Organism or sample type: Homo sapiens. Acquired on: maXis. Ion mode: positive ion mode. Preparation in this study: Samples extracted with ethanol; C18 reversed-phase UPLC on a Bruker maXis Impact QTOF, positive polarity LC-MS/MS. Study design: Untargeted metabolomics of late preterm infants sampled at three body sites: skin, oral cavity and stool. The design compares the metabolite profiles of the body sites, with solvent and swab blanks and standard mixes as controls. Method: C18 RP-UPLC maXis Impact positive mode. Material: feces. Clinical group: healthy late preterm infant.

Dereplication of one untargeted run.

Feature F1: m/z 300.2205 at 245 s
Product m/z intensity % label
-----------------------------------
69.0692     7           C5H9+
81.0690     3
85.0280     100         C4H5O2+
86.0316     3
95.0854     3
105.0336    16          C7H5O+
107.0492    3
111.1164    6           C8H15+
121.1008    7           C9H13+
129.0730    2
137.0954    3
139.1126    13          C9H15O+
143.0843    3
144.1019    11          C7H14NO2+
145.1015    3
147.1215    3
149.0612    35          C9H9O2+
150.0645    3
157.1003    3
159.1179    3
171.0669    3
172.1220    3
212.1302    2
224.1552    2
225.1072    3
239.1210    3
241.1464    13
300.2192    12          C16H30NO4+ precursor
Call: Composition C16H30NO4+; not identified further. Class: Fatty Acyls. Confidence 0.98.

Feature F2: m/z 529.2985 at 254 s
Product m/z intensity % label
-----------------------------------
109.1026    8           C8H13+
121.1026    11          C9H13+
126.0227    39          C2H8NO3S+
133.1020    9           C10H13+
145.1020    11          C11H13+
148.0040    14
157.1015    11          C12H13+
159.1199    11          C9H19S+
185.1354    9           C11H21S+
209.1351    28          C13H21S+
211.1521    9           C13H23S+
227.1464    11          C13H23OS+
253.1991    14          C16H29S+
255.2115    13
315.2160    14
333.2250    100
334.2278    30
335.2332    9
351.1685    9
351.2349    39
352.2400    10
409.2398    29
458.2409    22          C26H36NO4S+
476.2512    67          C26H38NO5S+
477.2561    20
480.2804    10
494.2634    15
495.2824    10
Call: Composition C26H45N2O7S+; not identified further. Another ion of the same compound would help confirm this. Confidence 0.92.

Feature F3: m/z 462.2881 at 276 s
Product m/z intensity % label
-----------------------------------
93.0689     9           C7H9+
119.0845    16          C9H11+
121.0647    9           C8H9O+
135.0807    9           C9H11O+
147.0802    8           C10H11O+
157.1022    9           C12H13+
158.0817    10          C7H12NO3+
171.1175    8           C13H15+
173.0978    8           C12H13O+
197.1336    10          C15H17+
199.1492    10          C15H19+
209.1339    82          C16H17+
210.1387    17
211.1492    24          C16H19+
223.1501    13          C17H19+
225.1657    9           C17H21+
227.1445    22          C16H19O+
299.1427    11
315.2138    21
316.2169    8
333.2242    100
334.2278    25
335.2359    9           C24H31O+
351.2346    24          C24H31O2+
352.2372    10
353.2506    9           C24H33O2+
408.2574    11          C26H34NO3+
426.2666    16          C26H36NO4+
Call: C26H40NO6+; most likely C26H39NO6 as [M+H]+. No structure assigned. Class: Steroids and steroid derivatives. Confidence 0.84.
Candidates for C26H39NO6 [M+H]+, with the chance of each: CC(CCC(=O)NCC(=O)O)C1CCC2C3C(O)CC4CC(=O)C=CC4(C)C3CC(O)C12C (in silico): 10% | something else: 90%

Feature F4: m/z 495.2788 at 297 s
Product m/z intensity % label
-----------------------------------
95.0845     14          C7H11+
97.1003     22          C7H13+
109.1007    22          C8H13+
119.0856    19          C9H11+
121.1007    19          C9H13+
123.1163    13          C9H15+
133.1013    56          C10H13+
135.1167    17          C10H15+
145.1014    55          C11H13+
147.1173    24          C11H15+
149.1313    13          C11H17+
157.1018    40          C12H13+
159.1171    45          C12H15+
173.1329    13          C13H17+
213.1633    16          C16H21+
253.1967    75
254.2020    25
255.2119    32
261.1118    100         C15H17O4+
283.2433    28
295.2447    15
307.2440    13
351.1633    76          C19H27O4S+
351.3061    58
352.1658    15
352.3113    14
397.3111    14          C27H41O2+
449.2723    18          C26H41O4S+
Call: C27H43O6S+ fits the precursor and fragments; [M+H]+ of C27H42O6S. Structure not assigned.

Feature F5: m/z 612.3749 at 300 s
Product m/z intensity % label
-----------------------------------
84.0429     4
126.0548    61          C6H8NO2+
127.0569    5
138.0550    36          C7H8NO2+
144.0665    14          C6H10NO3+
168.0658    21          C8H10NO3+
186.0774    26          C8H12NO4+
187.0798    2
204.0877    100         C8H14NO5+
205.0907    9
299.1437    2
381.3167    9           C27H41O+
397.3147    2
557.3506    3
Call: C32H54NO10+; most likely C32H53NO10 as [M+H]+. No structure assigned. Class: Steroids and steroid derivatives. Confidence 0.98.
Candidates for C32H53NO10 [M+H]+, with the chance of each: CC(=O)NC1C(OC2CCC3(C)C(C2)C(O)C(O)C2C4CCC(C(C)CCC(=O)O)C4(C)CCC23)OC(CO)C(O)C1O: 17% | CC(=O)NC1C(OC2CCC3(C)C(C2)CC(O)C2C3CC(O)C3(C)C(C(C)CCC(=O)O)CCC23)OC(CO)C(O)C1O: 11% | CC(=O)NC1C(OC2C(O)C3C4CCC(C(C)CCC(=O)O)C4(C)CCC3C3(C)CCC(O)CC23)OC(CO)C(O)C1O (in silico): 6% | something else: 66%

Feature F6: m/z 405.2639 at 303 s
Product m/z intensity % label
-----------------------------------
107.0843    16          C8H11+
119.0847    21          C9H11+
121.0646    100         C8H9O+
121.1004    19          C9H13+
133.1000    22          C10H13+
135.0798    23          C9H11O+
143.0844    18          C11H11+
145.1013    21          C11H13+
147.0801    35          C10H11O+
147.1173    19          C11H15+
157.1015    19          C12H13+
159.1173    20          C12H15+
161.0963    15          C11H13O+
173.0981    26
183.1171    15          C14H15+
185.1328    20          C14H17+
199.1488    16          C15H19+
209.1316    34          C16H17+
211.1495    27          C16H19+
227.1444    38          C16H19O+
235.1711    19          C15H23O2+
247.1685    35          C16H23O2+
285.1890    15
299.2041    19
333.2224    29          C24H29O+
351.2318    34          C24H31O2+
353.2481    17
369.2443    54          C24H33O3+
Call: C24H37O5+; most likely C24H36O5 as [M+H]+. No structure assigned. Class: Steroids and steroid derivatives. Confidence 0.97.
Candidates for C24H36O5 [M+H]+, with the chance of each: CC(CCC(=O)O)C1CCC2C3CCC4=CC(=O)CC(O)C4(C)C3CC(O)C12C: 22% | 7alpha,12alpha-dihydroxy-3-oxochol-4-en-24-oate, CC(CCC(=O)O)C1CCC2C3C(O)CC4=CC(=O)CCC4(C)C3CC(O)C12C: 12% | 6beta,12alpha-Dihydroxy-3-oxochol-4-en-24-oic Acid, CC(CCC(=O)O)C1CCC2C3CC(O)C4=CC(=O)CCC4(C)C3CC(O)C12C: 7% | something else: 59%

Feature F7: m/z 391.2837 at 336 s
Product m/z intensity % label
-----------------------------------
81.0680     13          C6H9+
93.0678     10
105.0688    11          C8H9+
107.0845    15          C8H11+
109.0998    19          C8H13+
121.0999    9           C9H13+
131.0844    14          C10H11+
133.0999    18          C10H13+
135.1175    14          C10H15+
143.0845    12          C11H11+
145.1003    21          C11H13+
147.1161    18          C11H15+
151.1106    13          C10H15O+
157.0991    10
159.1164    38          C12H15+
161.1333    19          C12H17+
173.1322    20          C13H17+
175.1455    10
199.1486    16          C15H19+
213.1636    18          C16H21+
217.1612    10
241.1590    15
247.1667    10          C16H23O2+
319.2440    17          C24H31+
337.2522    53          C24H33O+
338.2524    17
355.2617    100         C24H35O2+
356.2654    22
Call: C24H39O4+; most likely C24H38O4 as [M+H]+. No structure assigned. Class: Steroids and steroid derivatives. Confidence 0.78.
Candidates for C24H38O4 [M+H]+, with the chance of each: 3beta,6beta-Dihydroxychol-4-en-24-oic Acid, CC(CCC(=O)O)C1CCC2C3CC(O)C4=CC(O)CCC4(C)C3CCC12C: 6% | 3beta,7beta-Dihydroxychol-5-en-24-oic Acid, CC(CCC(=O)O)C1CCC2C3C(O)C=C4CC(O)CCC4(C)C3CCC12C: 6% | something else: 88%

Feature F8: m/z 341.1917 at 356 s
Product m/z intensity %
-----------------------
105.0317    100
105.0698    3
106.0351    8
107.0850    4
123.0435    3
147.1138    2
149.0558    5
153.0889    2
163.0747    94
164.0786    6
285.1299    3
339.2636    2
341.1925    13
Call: No annotation.

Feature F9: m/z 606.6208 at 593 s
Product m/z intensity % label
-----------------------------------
95.0861     2
97.1000     3
165.0915    7
266.2866    100         C18H36N+
267.2897    18
284.2950    14          C18H38NO+
285.3028    3
340.3596    22          C22H46NO+
341.3587    6
365.1399    11
366.1403    3
588.6138    29          C40H78NO+
589.6110    9
590.6171    3
603.4363    3
606.6275    11
Call: C40H80NO2+; most likely C40H79NO2 as [M+H]+. No structure assigned. Confidence 0.88.
Candidates for C40H79NO2 [M+H]+, with the chance of each: N-[(E,2S,3R)-3-hydroxyoctadec-4-en-2-yl]docosanamide, CCCCCCCCCCCCCC=CC(O)C(C)NC(=O)CCCCCCCCCCCCCCCCCCCCC: 30% | something else: 70%
